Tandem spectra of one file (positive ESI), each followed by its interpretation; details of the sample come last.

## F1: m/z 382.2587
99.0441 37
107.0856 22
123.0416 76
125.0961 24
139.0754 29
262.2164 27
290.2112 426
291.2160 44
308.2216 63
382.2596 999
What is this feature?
C21H36NO5+; most likely C21H35NO5 as [M+H]+. No structure assigned. Estimated probability 0.74. Observed at 3.8 min.
Peaks: 99.0441 C5H7O2+ | 107.0856 C8H11+ | 139.0754 C8H11O2+ | 262.2164 C17H28NO+ | 290.2112 C18H28NO2+ (C3H8O3 lost) | 308.2216 C18H30NO3+ (C3H6O2 lost) | 382.2596 C21H36NO5+ precursor

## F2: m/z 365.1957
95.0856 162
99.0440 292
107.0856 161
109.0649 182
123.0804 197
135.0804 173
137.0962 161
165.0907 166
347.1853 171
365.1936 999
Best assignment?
Not annotated. Observed at 4.0 min.

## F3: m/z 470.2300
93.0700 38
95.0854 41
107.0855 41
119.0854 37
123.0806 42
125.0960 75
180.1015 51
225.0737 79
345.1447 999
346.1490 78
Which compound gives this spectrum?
Unassigned. Observed at 4.0 min.

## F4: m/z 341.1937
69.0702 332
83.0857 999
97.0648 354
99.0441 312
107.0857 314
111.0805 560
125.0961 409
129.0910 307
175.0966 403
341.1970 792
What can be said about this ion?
Ion formula C18H29O6+; adduct and structure open. Estimated probability 0.99. Observed at 3.9 min.
Peaks: 69.0702 C5H9+ | 83.0857 C6H11+ | 97.0648 C6H9O+ | 99.0441 C5H7O2+ | 107.0857 C8H11+ | 111.0805 C7H11O+ | 129.0910 C7H13O2+ | 175.0966 C8H15O4+ | 341.1970 C18H29O6+ precursor

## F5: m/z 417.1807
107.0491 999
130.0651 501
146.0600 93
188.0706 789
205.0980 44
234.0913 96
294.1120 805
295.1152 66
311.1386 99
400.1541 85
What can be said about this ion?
C25H25N2O4+; most likely C25H24N2O4 as [M+H]+. No structure assigned. Estimated probability 0.99. Observed at 3.6 min.
Peaks: 107.0491 C7H7O+ | 130.0651 C9H8N+ | 146.0600 C9H8NO+ | 188.0706 C11H10NO2+ | 205.0980 C11H13N2O2+ | 234.0913 C16H12NO+ | 294.1120 C18H16NO3+ | 311.1386 C18H19N2O3+ | 400.1541 C25H22NO4+ (NH3 lost)

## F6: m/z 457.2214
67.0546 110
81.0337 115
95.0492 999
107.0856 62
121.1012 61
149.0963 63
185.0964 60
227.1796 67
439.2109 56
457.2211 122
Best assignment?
Ion formula C26H33O7+; adduct and structure open. Estimated probability 1.00. Observed at 4.1 min.
Peaks: 67.0546 C5H7+ | 81.0337 C5H5O+ | 95.0492 C6H7O+ | 107.0856 C8H11+ | 185.0964 C13H13O+ | 227.1796 C17H23+ | 439.2109 C26H31O6+ (H2O lost) | 457.2211 C26H33O7+ precursor

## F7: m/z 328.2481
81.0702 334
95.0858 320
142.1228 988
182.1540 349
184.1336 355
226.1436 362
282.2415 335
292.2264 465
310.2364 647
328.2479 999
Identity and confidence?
Ion formula C18H34NO4+; adduct and structure open. Estimated probability 0.98. Observed at 3.7 min.
Peaks: 81.0702 C6H9+ | 95.0858 C7H11+ | 142.1228 C8H16NO+ | 182.1540 C11H20NO+ | 184.1336 C10H18NO2+ | 226.1436 C12H20NO3+ | 282.2415 C17H32NO2+ (CH2O2 lost) | 292.2264 C18H30NO2+ (2 H2O lost) | 310.2364 C18H32NO3+ (H2O lost) | 328.2479 C18H34NO4+ precursor

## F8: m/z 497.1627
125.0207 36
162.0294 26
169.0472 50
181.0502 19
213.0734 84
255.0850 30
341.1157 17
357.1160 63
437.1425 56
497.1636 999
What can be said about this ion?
C21H30NaO12+; most likely C21H30O12 as [M+Na]+. No structure assigned. Estimated probability 0.97. Observed at 3.3 min.
Peaks: 125.0207 C4H6NaO3+ | 162.0294 C7H7NaO3+• | 169.0472 C6H10NaO4+ | 181.0502 C9H9O4+ | 213.0734 C8H14NaO5+ | 255.0850 C10H16NaO6+ | 357.1160 C14H22NaO9+ | 437.1425 C19H26NaO10+ (C2H4O2 lost) | 497.1636 C21H30NaO12+ precursor

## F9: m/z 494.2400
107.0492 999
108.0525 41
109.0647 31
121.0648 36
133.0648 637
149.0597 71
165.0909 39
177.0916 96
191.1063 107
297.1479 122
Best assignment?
Neutral formula C25H32O9 ([M+NH4]+); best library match 1,7-bis(4-hydroxyphenyl)-5-[(2R,3R,4S,5S,6R)-3,4,5-trihydroxy-6-(hydroxymethyl)oxan-2-yl]oxyheptan-3-one, SMILES Oc1ccc(CCC(=O)CC(CCc2ccc(O)cc2)OC2OC(CO)C(O)C(O)C2O)cc1. Regioisomers cannot be ruled out by MS2. (Phenylpropanoids and polyketides > Diarylheptanoids). Observed at 3.4 min.
Peaks: 107.0492 C7H7O+ | 121.0648 C8H9O+ | 133.0648 C9H9O+ | 149.0597 C9H9O2+ | 165.0909 C10H13O2+ | 177.0916 C11H13O2+ | 191.1063 C12H15O2+ | 297.1479 C19H21O3+

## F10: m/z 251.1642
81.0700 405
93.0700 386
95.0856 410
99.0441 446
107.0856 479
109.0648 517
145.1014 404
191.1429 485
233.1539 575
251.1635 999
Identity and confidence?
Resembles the [M+H-2H2O]+ spectrum of Dihydroartemisinin (CC1CCC2C(C)C(O)OC3OC4(C)CCC1C32OO4, m/z 249.1485); the precursor differs by +H2. (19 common, 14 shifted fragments) Ion formula C15H23O3+. The link is tentative. Observed at 3.7 min.
Peaks: 81.0700 C6H9+ | 93.0700 C7H9+ | 95.0856 C7H11+ | 107.0856 C8H11+ | 109.0648 C7H9O+ | 145.1014 C11H13+ | 191.1429 C13H19O+ (C2H4O2 lost) | 233.1539 C15H21O2+ (H2O lost) | 251.1635 C15H23O3+ precursor

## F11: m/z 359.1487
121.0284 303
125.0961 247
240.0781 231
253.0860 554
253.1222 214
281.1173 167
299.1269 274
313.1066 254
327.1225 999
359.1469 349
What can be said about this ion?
C20H23O6+; most likely C20H22O6 as [M+H]+. No structure assigned. Class: 2-arylbenzofuran flavonoids. Estimated probability 0.94. Observed at 3.8 min.
Chance of each structure for C20H22O6 [M+H]+: COc1cc(-c2cc3cc(CCCO)cc(OC)c3o2)cc(OC)c1O, p=0.49 | other, p=0.51
Peaks: 121.0284 C7H5O2+ | 240.0781 C15H12O3+• | 253.0860 C16H13O3+ | 253.1222 C17H17O2+ | 281.1173 C18H17O3+ (C2H6O3 lost) | 299.1269 C18H19O4+ (C2H4O2 lost) | 313.1066 C18H17O5+ (C2H6O lost) | 327.1225 C19H19O5+ (CH4O lost) | 359.1469 C20H23O6+ precursor

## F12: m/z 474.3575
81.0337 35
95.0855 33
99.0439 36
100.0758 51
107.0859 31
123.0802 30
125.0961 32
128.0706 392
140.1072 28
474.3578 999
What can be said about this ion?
Ion formula C29H48NO4+; adduct and structure open. Estimated probability 0.93. Observed at 3.6 min.
Peaks: 81.0337 C5H5O+ | 95.0855 C7H11+ | 99.0439 C5H7O2+ | 100.0758 C5H10NO+ | 107.0859 C8H11+ | 128.0706 C6H10NO2+ | 140.1072 C8H14NO+ | 474.3578 C29H48NO4+ precursor

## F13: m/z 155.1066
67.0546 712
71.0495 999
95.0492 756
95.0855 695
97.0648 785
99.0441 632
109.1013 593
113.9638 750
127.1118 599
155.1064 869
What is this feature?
Ion formula C9H15O2+; adduct and structure open. Estimated probability 1.00. Observed at 4.0 min.
Peaks: 67.0546 C5H7+ (C4H8O2 lost) | 71.0495 C4H7O+ (C5H8O lost) | 95.0492 C6H7O+ (C3H8O lost) | 95.0855 C7H11+ (C2H4O2 lost) | 97.0648 C6H9O+ (C3H6O lost) | 99.0441 C5H7O2+ (C4H8 lost) | 109.1013 C8H13+ (CH2O2 lost) | 127.1118 C8H15O+ (CO lost) | 155.1064 C9H15O2+ precursor

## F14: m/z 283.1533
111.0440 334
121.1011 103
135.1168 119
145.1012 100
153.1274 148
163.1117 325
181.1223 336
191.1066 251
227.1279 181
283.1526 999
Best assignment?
Ion formula C15H23O5+; adduct and structure open. Another ion of the same compound would help confirm this. Estimated probability 0.94. Observed at 3.4 min.
Peaks: 111.0440 C6H7O2+ | 135.1168 C10H15+ | 145.1012 C11H13+ | 153.1274 C10H17O+ | 163.1117 C11H15O+ | 181.1223 C11H17O2+ | 191.1066 C12H15O2+ (C3H8O3 lost) | 227.1279 C12H19O4+ (C3H4O lost) | 283.1526 C15H23O5+ precursor

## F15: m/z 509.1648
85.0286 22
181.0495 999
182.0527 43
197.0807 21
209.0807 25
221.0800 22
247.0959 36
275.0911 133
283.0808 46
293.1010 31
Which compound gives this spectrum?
Ion formula C24H29O12+; adduct and structure open. Estimated probability 0.99. Observed at 3.4 min.
Peaks: 181.0495 C9H9O4+ | 275.0911 C15H15O5+ | 283.0808 C13H15O7+

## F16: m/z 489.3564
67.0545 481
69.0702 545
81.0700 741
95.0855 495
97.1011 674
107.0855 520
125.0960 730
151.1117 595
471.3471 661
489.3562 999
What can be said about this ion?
Ion formula C30H49O5+; adduct and structure open. Estimated probability 0.99. Observed at 4.4 min.
Peaks: 67.0545 C5H7+ | 69.0702 C5H9+ | 81.0700 C6H9+ | 95.0855 C7H11+ | 97.1011 C7H13+ | 107.0855 C8H11+ | 151.1117 C10H15O+ | 471.3471 C30H47O4+ (H2O lost) | 489.3562 C30H49O5+ precursor

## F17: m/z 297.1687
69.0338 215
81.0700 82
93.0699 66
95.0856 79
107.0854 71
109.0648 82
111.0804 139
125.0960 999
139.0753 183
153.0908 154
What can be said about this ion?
Ion formula C16H25O5+; adduct and structure open. Another ion of the same compound would help confirm this. Estimated probability 0.91. Observed at 4.3 min.
Peaks: 69.0338 C4H5O+ | 81.0700 C6H9+ | 93.0699 C7H9+ | 95.0856 C7H11+ | 107.0854 C8H11+ | 109.0648 C7H9O+ | 111.0804 C7H11O+ | 139.0753 C8H11O2+ | 153.0908 C9H13O2+

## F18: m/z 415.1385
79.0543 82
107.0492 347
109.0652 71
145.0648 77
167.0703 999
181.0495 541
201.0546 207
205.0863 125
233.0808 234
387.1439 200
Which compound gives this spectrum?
Ion formula C22H23O8+; adduct and structure open. Estimated probability 0.99. Observed at 3.5 min.
Chance of each structure: COc1cc(C=C(C=O)C(C=O)=Cc2cc(OC)c(O)c(OC)c2)cc(OC)c1O as [M+H]+, p=0.19 | C=C(C(=O)c1cc(OC)c(O)c(OC)c1)C(CO)C(=O)c1cc(OC)c(O)c(OC)c1 as [M+H-H2O]+, p=0.07 | COc1cc(C2OC(=O)C3C(c4cc(OC)c(O)c(OC)c4)OCC23)cc(OC)c1O as [M+H-H2O]+ (in silico), p=0.04 | other, p=0.70
Peaks: 79.0543 C6H7+ | 107.0492 C7H7O+ | 109.0652 C7H9O+ | 145.0648 C10H9O+ | 167.0703 C9H11O3+ | 181.0495 C9H9O4+ | 201.0546 C12H9O3+ | 205.0863 C12H13O3+ | 233.0808 C13H13O4+ | 387.1439 C21H23O7+ (CO lost)

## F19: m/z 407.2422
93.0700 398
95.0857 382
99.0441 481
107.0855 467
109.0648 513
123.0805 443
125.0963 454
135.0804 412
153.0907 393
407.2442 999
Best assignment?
Level 4: C23H34O6 | [M+H]+. Observed at 4.0 min.
Peaks: 93.0700 C7H9+ | 95.0857 C7H11+ | 99.0441 C5H7O2+ | 107.0855 C8H11+ | 109.0648 C7H9O+ | 153.0907 C9H13O2+ | 407.2442 C23H35O6+ precursor

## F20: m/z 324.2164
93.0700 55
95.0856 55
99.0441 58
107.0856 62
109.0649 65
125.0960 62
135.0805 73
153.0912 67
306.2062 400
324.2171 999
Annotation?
Ion formula C18H30NO4+; adduct and structure open. Estimated probability 0.99. Observed at 4.0 min.
Peaks: 93.0700 C7H9+ | 95.0856 C7H11+ | 99.0441 C5H7O2+ | 107.0856 C8H11+ | 109.0649 C7H9O+ | 153.0912 C9H13O2+ | 306.2062 C18H28NO3+ (H2O lost) | 324.2171 C18H30NO4+ precursor

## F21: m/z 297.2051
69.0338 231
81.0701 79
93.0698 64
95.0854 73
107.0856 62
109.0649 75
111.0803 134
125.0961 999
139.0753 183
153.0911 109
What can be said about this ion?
Tentative composition C17H29O4+. Estimated probability 0.81. Observed at 4.3 min.
Peaks: 69.0338 C4H5O+ | 81.0701 C6H9+ | 93.0698 C7H9+ | 95.0854 C7H11+ | 107.0856 C8H11+ | 109.0649 C7H9O+ | 111.0803 C7H11O+ | 139.0753 C8H11O2+ | 153.0911 C9H13O2+

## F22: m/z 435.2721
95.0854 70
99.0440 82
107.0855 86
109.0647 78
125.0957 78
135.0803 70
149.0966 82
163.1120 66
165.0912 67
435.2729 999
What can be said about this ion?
Ion formula C25H39O6+; adduct and structure open. Estimated probability 0.99. Observed at 4.2 min.
Peaks: 95.0854 C7H11+ | 99.0440 C5H7O2+ | 107.0855 C8H11+ | 109.0647 C7H9O+ | 163.1120 C11H15O+ | 165.0912 C10H13O2+ | 435.2729 C25H39O6+ precursor

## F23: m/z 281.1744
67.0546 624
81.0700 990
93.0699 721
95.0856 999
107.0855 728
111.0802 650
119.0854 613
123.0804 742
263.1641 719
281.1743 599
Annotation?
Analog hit: Jasmonic acid | CCC=CCC1C(=O)CCC1CC(=O)O | [M+H]+ | delta +70.0419 | +C4H6O. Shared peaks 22, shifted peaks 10. Ion C16H25O4+, neutral C16H24O4. The scaffold is a hypothesis. Observed at 4.5 min.
Peaks: 67.0546 C5H7+ | 81.0700 C6H9+ | 93.0699 C7H9+ | 95.0856 C7H11+ | 107.0855 C8H11+ | 111.0802 C7H11O+ | 119.0854 C9H11+ | 281.1743 C16H25O4+ precursor

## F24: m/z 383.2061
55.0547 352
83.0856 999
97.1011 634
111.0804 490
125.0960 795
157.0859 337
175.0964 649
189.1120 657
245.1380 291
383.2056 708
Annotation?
Tentative composition C20H31O7+. Another ion of the same compound would help confirm this. Estimated probability 0.70. Observed at 4.4 min.
Peaks: 55.0547 C4H7+ | 83.0856 C6H11+ | 97.1011 C7H13+ | 111.0804 C7H11O+ | 157.0859 C8H13O3+ | 175.0964 C8H15O4+ | 189.1120 C9H17O4+ | 245.1380 C12H21O5+ | 383.2056 C20H31O7+ precursor

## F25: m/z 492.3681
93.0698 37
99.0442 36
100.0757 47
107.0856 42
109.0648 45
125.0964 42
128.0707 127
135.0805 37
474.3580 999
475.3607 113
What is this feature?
C29H50NO5+; most likely C29H49NO5 as [M+H]+. No structure assigned. Class: Steroids and steroid derivatives. Estimated probability 0.85. Observed at 3.7 min.
Peaks: 100.0757 C5H10NO+ | 107.0856 C8H11+ | 109.0648 C7H9O+ | 128.0707 C6H10NO2+ | 474.3580 C29H48NO4+ (H2O lost)

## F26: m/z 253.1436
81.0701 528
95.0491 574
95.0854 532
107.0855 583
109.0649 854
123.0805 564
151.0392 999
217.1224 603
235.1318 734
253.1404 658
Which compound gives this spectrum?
No annotation. Observed at 3.5 min.

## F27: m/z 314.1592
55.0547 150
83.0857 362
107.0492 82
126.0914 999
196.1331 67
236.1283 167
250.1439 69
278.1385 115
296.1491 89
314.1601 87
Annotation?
Ion formula C15H24NO6+; adduct and structure open. Class: Carboxylic acids and derivatives. Estimated probability 0.97. Observed at 3.3 min.
Peaks: 55.0547 C4H7+ | 83.0857 C6H11+ | 107.0492 C7H7O+ | 126.0914 C7H12NO+ | 196.1331 C11H18NO2+ | 236.1283 C13H18NO3+ (C2H6O3 lost) | 250.1439 C14H20NO3+ (CH2O2 + H2O lost) | 278.1385 C15H20NO4+ (2 H2O lost) | 296.1491 C15H22NO5+ (H2O lost) | 314.1601 C15H24NO6+ precursor

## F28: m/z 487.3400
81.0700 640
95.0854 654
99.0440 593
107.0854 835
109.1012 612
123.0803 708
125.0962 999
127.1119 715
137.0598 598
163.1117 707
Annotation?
Ion formula C30H47O5+; adduct and structure open. Estimated probability 0.99. Observed at 4.5 min.
Peaks: 81.0700 C6H9+ | 95.0854 C7H11+ | 99.0440 C5H7O2+ | 107.0854 C8H11+ | 109.1012 C8H13+ | 127.1119 C8H15O+ | 137.0598 C8H9O2+ | 163.1117 C11H15O+

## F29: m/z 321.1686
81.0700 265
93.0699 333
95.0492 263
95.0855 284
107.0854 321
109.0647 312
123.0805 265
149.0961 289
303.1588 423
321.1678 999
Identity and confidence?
Tentative composition C18H25O5+. Estimated probability 0.87. Observed at 4.3 min.
Peaks: 81.0700 C6H9+ | 93.0699 C7H9+ | 95.0492 C6H7O+ | 95.0855 C7H11+ | 107.0854 C8H11+ | 109.0647 C7H9O+ | 303.1588 C18H23O4+ (H2O lost) | 321.1678 C18H25O5+ precursor

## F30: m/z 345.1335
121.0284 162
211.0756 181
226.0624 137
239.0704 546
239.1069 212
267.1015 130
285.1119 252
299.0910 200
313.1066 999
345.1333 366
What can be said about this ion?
C19H21O6+; most likely C19H20O6 as [M+H]+. No structure assigned. Estimated probability 0.96. Observed at 3.3 min.
Peaks: 121.0284 C7H5O2+ | 211.0756 C14H11O2+ | 226.0624 C14H10O3+• | 239.0704 C15H11O3+ | 239.1069 C16H15O2+ | 267.1015 C17H15O3+ (C2H6O3 lost) | 285.1119 C17H17O4+ (C2H4O2 lost) | 299.0910 C17H15O5+ (C2H6O lost) | 313.1066 C18H17O5+ (CH4O lost) | 345.1333 C19H21O6+ precursor

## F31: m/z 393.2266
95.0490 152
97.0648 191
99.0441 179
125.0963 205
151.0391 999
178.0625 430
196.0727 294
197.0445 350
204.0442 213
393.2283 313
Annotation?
Ion formula C22H33O6+; adduct and structure open. Estimated probability 1.00. Observed at 3.4 min.
Peaks: 95.0490 C6H7O+ | 97.0648 C6H9O+ | 99.0441 C5H7O2+ | 151.0391 C8H7O3+ | 178.0625 C10H10O3+• | 196.0727 C10H12O4+• | 197.0445 C9H9O5+ | 393.2283 C22H33O6+ precursor

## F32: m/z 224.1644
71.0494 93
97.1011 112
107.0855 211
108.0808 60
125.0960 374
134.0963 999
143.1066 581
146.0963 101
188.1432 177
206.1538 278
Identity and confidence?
Ion formula C13H22NO2+; adduct and structure open. Estimated probability 1.00. Observed at 4.2 min.
Peaks: 71.0494 C4H7O+ | 97.1011 C7H13+ | 107.0855 C8H11+ | 108.0808 C7H10N+ | 134.0963 C9H12N+ (C4H10O2 lost) | 143.1066 C8H15O2+ (C5H7N lost) | 146.0963 C10H12N+ (C3H10O2 lost) | 188.1432 C13H18N+ (2 H2O lost) | 206.1538 C13H20NO+ (H2O lost)

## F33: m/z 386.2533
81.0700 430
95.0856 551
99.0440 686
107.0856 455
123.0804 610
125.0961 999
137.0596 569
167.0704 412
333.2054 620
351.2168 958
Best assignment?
C20H36NO6+; most likely C20H32O6 as [M+NH4]+. No structure assigned. Estimated probability 0.95. Observed at 4.3 min.
Peaks: 81.0700 C6H9+ | 95.0856 C7H11+ | 99.0440 C5H7O2+ | 107.0856 C8H11+ | 137.0596 C8H9O2+ | 167.0704 C9H11O3+ | 333.2054 C20H29O4+ (2 H2O + NH3 lost) | 351.2168 C20H31O5+ (H2O + NH3 lost)

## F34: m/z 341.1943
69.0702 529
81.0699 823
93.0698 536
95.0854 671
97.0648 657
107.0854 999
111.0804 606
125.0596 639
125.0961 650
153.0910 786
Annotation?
Ion formula C18H29O6+; adduct and structure open. Estimated probability 0.95. Observed at 4.5 min.
Peaks: 69.0702 C5H9+ | 81.0699 C6H9+ | 93.0698 C7H9+ | 95.0854 C7H11+ | 97.0648 C6H9O+ | 107.0854 C8H11+ | 111.0804 C7H11O+ | 125.0596 C7H9O2+ | 153.0910 C9H13O2+

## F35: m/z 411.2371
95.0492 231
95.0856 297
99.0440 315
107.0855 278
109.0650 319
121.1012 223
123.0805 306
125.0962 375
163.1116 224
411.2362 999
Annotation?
Ion formula C22H35O7+; adduct and structure open. Another ion of the same compound would help confirm this. Estimated probability 0.94. Observed at 3.6 min.
Peaks: 95.0492 C6H7O+ | 95.0856 C7H11+ | 99.0440 C5H7O2+ | 107.0855 C8H11+ | 109.0650 C7H9O+ | 163.1116 C11H15O+ | 411.2362 C22H35O7+ precursor

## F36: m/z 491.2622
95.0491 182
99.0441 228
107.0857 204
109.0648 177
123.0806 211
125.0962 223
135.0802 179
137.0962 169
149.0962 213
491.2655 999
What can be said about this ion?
Precursor ion composition C27H39O8+; no structure assigned. Observed at 4.1 min.
Peaks: 95.0491 C6H7O+ | 99.0441 C5H7O2+ | 107.0857 C8H11+ | 109.0648 C7H9O+ | 137.0962 C9H13O+ | 491.2655 C27H39O8+ precursor

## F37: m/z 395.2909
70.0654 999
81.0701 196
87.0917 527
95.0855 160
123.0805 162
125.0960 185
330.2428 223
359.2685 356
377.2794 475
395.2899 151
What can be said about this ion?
C22H39N2O4+; most likely C22H38N2O4 as [M+H]+. No structure assigned. Estimated probability 0.79. Observed at 4.5 min.
Peaks: 70.0654 C4H8N+ | 81.0701 C6H9+ | 87.0917 C4H11N2+ | 95.0855 C7H11+ | 330.2428 C21H32NO2+ (CH7NO2 lost) | 359.2685 C22H35N2O2+ (2 H2O lost) | 377.2794 C22H37N2O3+ (H2O lost) | 395.2899 C22H39N2O4+ precursor

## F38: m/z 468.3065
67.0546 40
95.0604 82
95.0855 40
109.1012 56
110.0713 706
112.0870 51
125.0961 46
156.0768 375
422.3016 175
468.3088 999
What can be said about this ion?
C24H42N3O6+; most likely C24H41N3O6 as [M+H]+. No structure assigned. Estimated probability 0.94. Observed at 3.7 min.
Peaks: 67.0546 C5H7+ | 95.0604 C5H7N2+ | 95.0855 C7H11+ | 109.1012 C8H13+ | 110.0713 C5H8N3+ | 112.0870 C5H10N3+ | 156.0768 C6H10N3O2+ | 422.3016 C23H40N3O4+ (CH2O2 lost) | 468.3088 C24H42N3O6+ precursor

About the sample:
Source: Homo sapiens
MS platform: Q Exactive
Preparation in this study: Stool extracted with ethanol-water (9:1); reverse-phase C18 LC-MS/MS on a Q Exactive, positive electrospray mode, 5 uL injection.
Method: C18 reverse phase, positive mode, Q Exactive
Time: visit 1
Treatment: sleep restriction/sleep loss
Extract: ethanol-water (9:1)
Material: stool
Title: ONR Primary - Stool
